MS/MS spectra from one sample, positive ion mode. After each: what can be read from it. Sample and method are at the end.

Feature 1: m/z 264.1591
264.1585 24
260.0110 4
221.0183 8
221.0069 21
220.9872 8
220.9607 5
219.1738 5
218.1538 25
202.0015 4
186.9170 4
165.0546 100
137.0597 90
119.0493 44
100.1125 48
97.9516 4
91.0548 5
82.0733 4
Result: C15H22NO3+; most likely C15H21NO3 as [M+H]+. No structure assigned. Class: Carboxylic acids and derivatives. RT 12.8 min.
Chance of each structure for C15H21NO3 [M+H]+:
2-(cyclohexylamino)-2-(4-hydroxyphenyl)propanoic acid, CC(NC1CCCCC1)(C(=O)O)c1ccc(O)cc1 (0.21)
none of these (0.79)
Fragment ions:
264.1585: precursor
218.1538: C14H20NO+ (loss of CH2O2)
165.0546: C9H9O3+ (loss of C6H13N)
137.0597: C8H9O2+
119.0493: C8H7O+
100.1125: C6H14N+
91.0548: C7H7+

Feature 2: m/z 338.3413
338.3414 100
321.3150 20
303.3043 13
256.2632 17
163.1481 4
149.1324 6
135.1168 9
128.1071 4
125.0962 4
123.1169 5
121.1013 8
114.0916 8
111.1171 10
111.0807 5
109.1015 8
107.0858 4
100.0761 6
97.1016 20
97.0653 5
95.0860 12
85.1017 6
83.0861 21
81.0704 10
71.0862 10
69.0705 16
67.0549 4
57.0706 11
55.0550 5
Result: Lipid FA 22:1 amide (C22H43NO, [M+H]+); chains and positions are not fixed. RT 12.8 min.
Fragment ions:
338.3414: precursor
321.3150: C22H41O+ (loss of NH3)
303.3043: C22H39+ (loss of H2O + NH3)
256.2632: C16H34NO+ (loss of C6H10)
163.1481: C12H19+
149.1324: C11H17+
135.1168: C10H15+
128.1071: C7H14NO+
125.0962: C8H13O+
123.1169: C9H15+
121.1013: C9H13+
114.0916: C6H12NO+
111.1171: C8H15+
111.0807: C7H11O+
109.1015: C8H13+
107.0858: C8H11+
100.0761: C5H10NO+
97.1016: C7H13+
97.0653: C6H9O+
95.0860: C7H11+
85.1017: C6H13+
83.0861: C6H11+
81.0704: C6H9+
71.0862: C5H11+
69.0705: C5H9+
67.0549: C5H7+
57.0706: C4H9+
55.0550: C4H7+

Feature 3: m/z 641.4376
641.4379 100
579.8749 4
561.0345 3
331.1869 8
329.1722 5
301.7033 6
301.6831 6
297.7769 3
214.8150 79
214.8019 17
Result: Not annotated. RT 12.8 min.

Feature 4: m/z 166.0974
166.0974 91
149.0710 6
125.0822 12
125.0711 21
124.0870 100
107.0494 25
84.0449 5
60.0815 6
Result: C8H12N3O+; most likely C8H11N3O as [M+H]+. No structure assigned. RT 12.9 min.
Chance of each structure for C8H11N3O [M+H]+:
N-(2,5-dimethylpyrimidin-4-yl)acetamide, CC(=O)Nc1nc(C)ncc1C (in silico) (0.09)
CC(=O)Nc1cnc(C)nc1C (in silico) (0.04)
CC(=O)Nc1nc(C)cnc1C (in silico) (0.04)
none of these (0.83)
Fragment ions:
166.0974: precursor
149.0710: C8H9N2O+ (loss of NH3)
125.0711: C6H9N2O+ (loss of C2H3N)
124.0870: C6H10N3+ (loss of C2H2O)
107.0494: C7H7O+ (loss of CH5N3)
84.0449: C4H6NO+ (loss of C4H6N2)

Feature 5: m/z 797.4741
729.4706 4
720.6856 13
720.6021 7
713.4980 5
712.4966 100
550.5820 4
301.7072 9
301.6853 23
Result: No annotation. RT 13.0 min.

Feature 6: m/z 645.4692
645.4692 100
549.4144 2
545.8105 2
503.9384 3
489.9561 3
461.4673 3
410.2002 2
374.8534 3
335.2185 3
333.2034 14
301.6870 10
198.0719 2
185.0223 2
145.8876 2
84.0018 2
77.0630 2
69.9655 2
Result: No annotation. RT 13.0 min.

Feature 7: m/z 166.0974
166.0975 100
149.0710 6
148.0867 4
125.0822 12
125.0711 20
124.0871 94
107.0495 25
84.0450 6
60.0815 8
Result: C8H12N3O+; most likely C8H11N3O as [M+H]+. No structure assigned. RT 13.0 min.
Chance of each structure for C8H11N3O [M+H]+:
N-(2,5-dimethylpyrimidin-4-yl)acetamide, CC(=O)Nc1nc(C)ncc1C (in silico) (0.09)
CC(=O)Nc1cnc(C)nc1C (in silico) (0.04)
CC(=O)Nc1nc(C)cnc1C (in silico) (0.04)
none of these (0.83)
Fragment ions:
166.0975: precursor
149.0710: C8H9N2O+ (loss of NH3)
148.0867: C8H10N3+ (loss of H2O)
125.0711: C6H9N2O+ (loss of C2H3N)
124.0871: C6H10N3+ (loss of C2H2O)
107.0495: C7H7O+ (loss of CH5N3)
84.0450: C4H6NO+ (loss of C4H6N2)

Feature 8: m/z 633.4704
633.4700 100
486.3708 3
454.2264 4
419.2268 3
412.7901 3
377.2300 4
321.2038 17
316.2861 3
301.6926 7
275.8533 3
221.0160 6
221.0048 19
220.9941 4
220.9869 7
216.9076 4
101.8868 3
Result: Not annotated. RT 13.1 min.

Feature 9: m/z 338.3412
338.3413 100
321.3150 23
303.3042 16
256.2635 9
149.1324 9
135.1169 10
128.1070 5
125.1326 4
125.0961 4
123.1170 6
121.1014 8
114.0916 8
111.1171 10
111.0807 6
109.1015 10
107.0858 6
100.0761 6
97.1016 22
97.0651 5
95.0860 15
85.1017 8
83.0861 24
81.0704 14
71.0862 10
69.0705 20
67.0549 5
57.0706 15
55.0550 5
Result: Lipid FA 22:1 amide (C22H43NO, [M+H]+), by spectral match. Belongs to fatty acid amide. RT 13.1 min.
Fragment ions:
338.3413: precursor
321.3150: C22H41O+ (loss of NH3)
303.3042: C22H39+ (loss of H2O + NH3)
149.1324: C11H17+
135.1169: C10H15+
128.1070: C7H14NO+
125.1326: C9H17+
125.0961: C8H13O+
123.1170: C9H15+
121.1014: C9H13+
114.0916: C6H12NO+
111.1171: C8H15+
111.0807: C7H11O+
109.1015: C8H13+
107.0858: C8H11+
100.0761: C5H10NO+
97.1016: C7H13+
97.0651: C6H9O+
95.0860: C7H11+
85.1017: C6H13+
83.0861: C6H11+
81.0704: C6H9+
71.0862: C5H11+
69.0705: C5H9+
67.0549: C5H7+
57.0706: C4H9+
55.0550: C4H7+

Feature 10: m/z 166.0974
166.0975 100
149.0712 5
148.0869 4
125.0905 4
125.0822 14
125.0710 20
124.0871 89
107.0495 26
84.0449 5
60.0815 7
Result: C8H12N3O+; most likely C8H11N3O as [M+H]+. No structure assigned. RT 13.2 min.
Chance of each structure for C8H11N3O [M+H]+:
N-(2,5-dimethylpyrimidin-4-yl)acetamide, CC(=O)Nc1nc(C)ncc1C (in silico) (0.09)
CC(=O)Nc1cnc(C)nc1C (in silico) (0.04)
CC(=O)Nc1nc(C)cnc1C (in silico) (0.04)
none of these (0.83)
Fragment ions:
166.0975: precursor
149.0712: C8H9N2O+ (loss of NH3)
148.0869: C8H10N3+ (loss of H2O)
125.0710: C6H9N2O+ (loss of C2H3N)
124.0871: C6H10N3+ (loss of C2H2O)
107.0495: C7H7O+ (loss of CH5N3)
84.0449: C4H6NO+ (loss of C4H6N2)

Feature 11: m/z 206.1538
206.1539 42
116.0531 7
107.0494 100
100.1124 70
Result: C13H20NO+; most likely C13H19NO as [M+H]+. No structure assigned. Class: Phenols. RT 13.4 min.
Chance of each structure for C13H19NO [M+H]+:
2-[(cyclohexylamino)methyl]phenol, Oc1ccccc1CNC1CCCCC1 (0.46)
none of these (0.54)
Fragment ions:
206.1539: precursor
107.0494: C7H7O+ (loss of C6H13N)
100.1124: C6H14N+

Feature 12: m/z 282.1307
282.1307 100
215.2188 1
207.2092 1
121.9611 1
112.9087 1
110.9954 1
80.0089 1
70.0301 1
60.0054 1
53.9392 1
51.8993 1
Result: Unknown. RT 13.4 min.

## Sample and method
Study organism: Synechococcus and Environmental
Instrument: Q-Exactive HF
Study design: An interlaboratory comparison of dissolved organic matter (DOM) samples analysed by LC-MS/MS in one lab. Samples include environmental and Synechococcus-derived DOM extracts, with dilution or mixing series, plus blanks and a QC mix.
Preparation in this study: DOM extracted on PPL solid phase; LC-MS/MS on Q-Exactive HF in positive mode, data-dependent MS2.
Method: Q-Exactive HF, positive mode, MS2
Study: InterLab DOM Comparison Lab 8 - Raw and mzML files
